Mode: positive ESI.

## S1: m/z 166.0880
120.0803 100 C8H10N+ (CH2O2 lost)
103.0540 35 C8H7+ (CH5NO2 lost)
166.0860 12 C9H12NO2+ precursor
121.0848 10
104.0573 4
131.0445 4
107.0493 3 C7H7O+ (C2H5NO lost)
149.0593 3 C9H9O2+ (NH3 lost)
Annotation: Putatively Phenylalanine (C9H11NO2, [M+H]+): NC(Cc1ccccc1)C(=O)O. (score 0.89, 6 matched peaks). Eluted at 0.7 min.

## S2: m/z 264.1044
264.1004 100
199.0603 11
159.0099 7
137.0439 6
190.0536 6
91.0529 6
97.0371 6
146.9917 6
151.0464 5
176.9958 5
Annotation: Not annotated. Eluted at 3.6 min.

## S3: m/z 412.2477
271.2241 100 C16H31O3+ (C2H8NO4P lost)
341.2335 31
327.2337 14
313.2043 14
372.4174 13
208.1392 13
336.1863 13
277.1539 12 C13H26O4P+ (C5H13NO3 lost)
359.2361 12
333.2553 11
Annotation: Level 3: LPE 13:0 | C18H38NO7P | [M+H]+. Eluted at 7.5 min.

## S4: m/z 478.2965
337.2734 100 C21H37O3+ (C2H8NO4P lost)
460.2762 29 C23H43NO6P+ (H2O lost)
306.2774 23 C20H36NO+ (C3H9O6P lost)
418.2767 17
452.7415 17
339.2564 17
143.0067 16
309.1765 16
423.1383 16
461.2882 16
Annotation: Fragments are those of a lysophosphatidylethanolamine. Mass fits LPE 18:2, C23H44NO7P, as [M+H]+. Double-bond position and branching are not determined. Eluted at 8.8 min.

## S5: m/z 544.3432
544.3381 100 C28H51NO7P+ precursor
184.0732 84
104.1055 22 C5H14NO+
526.3307 16 C28H49NO6P+ (H2O lost)
287.1927 15
185.0750 14
467.7440 14
339.8711 13
300.9626 13
485.8820 12
Annotation: Level 3: LPC 20:4 | C28H50NO7P | [M+H]+. Double-bond position and branching are not determined. Eluted at 8.9 min.

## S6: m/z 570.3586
570.3512 100 C30H53NO7P+ precursor
184.0745 91
185.0713 22
104.1062 21 C5H14NO+
307.0837 14
477.5132 13
148.1186 12
344.2363 12 C18H35NO3P+
548.7673 12
483.0435 12
Annotation: LPC 22:5, C30H52NO7P, [M+H]+; lysophosphatidylcholine by its class-specific fragments. Eluted at 9.1 min.

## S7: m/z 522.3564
184.0729 100 C5H15NO4P+
522.3528 35 C26H53NO7P+ precursor
185.0735 9
124.9996 9 C2H6O4P+
166.0581 6
483.0436 6
519.3337 6
499.0783 6
320.9854 6
497.0175 6
Annotation: The ion is C26H53NO7P+. Class: Glycerophospholipids. Eluted at 9.2 min.

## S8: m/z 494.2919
353.2675 100 C21H37O4+ (C2H8NO4P lost)
184.0723 37 C5H15NO4P+
354.2708 22
294.2793 10 C19H36NO+
109.0988 8
244.0597 7
494.2869 6 C23H45NO8P+ precursor
355.2753 6
149.1300 5
478.3420 5
Annotation: The ion is C23H45NO8P+. Class: Glycerophospholipids. Eluted at 9.3 min.

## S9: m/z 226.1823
173.1315 100 C13H17+ (2 H2O + NH3 lost)
209.1538 39 C13H21O2+ (NH3 lost)
163.1472 38 C12H19+ (CH5NO2 lost)
191.1432 37 C13H19O+ (H2O + NH3 lost)
226.1794 32 C13H24NO2+ precursor
131.0847 26 C10H11+ (C3H13NO2 lost)
133.1013 22 C10H13+ (C3H11NO2 lost)
107.0831 22
93.0701 16 C7H9+ (C6H15NO2 lost)
147.1173 15 C11H15+ (C2H9NO2 lost)
Annotation: The ion is C13H24NO2+. Eluted at 12.3 min.

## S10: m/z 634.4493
493.4253 100 C31H57O4+ (C2H8NO4P lost)
494.4234 37
362.9233 28
631.4099 23
271.2278 20 C16H31O3+
495.4250 19
197.1888 18 C13H25O+
285.2422 18 C17H33O3+
598.8943 16
593.3387 16
Annotation: Lipid: PE 28:1 (C33H64NO8P, [M+H]+). Only the total of carbons and double bonds is known. Eluted at 13.2 min.

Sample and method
Sample origin: Veillonella sp. 6127
MS platform: maXis
Preparation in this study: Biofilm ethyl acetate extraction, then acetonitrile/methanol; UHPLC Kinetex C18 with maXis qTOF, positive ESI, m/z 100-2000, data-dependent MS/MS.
Sample metadata: material: biofilm extract
Title: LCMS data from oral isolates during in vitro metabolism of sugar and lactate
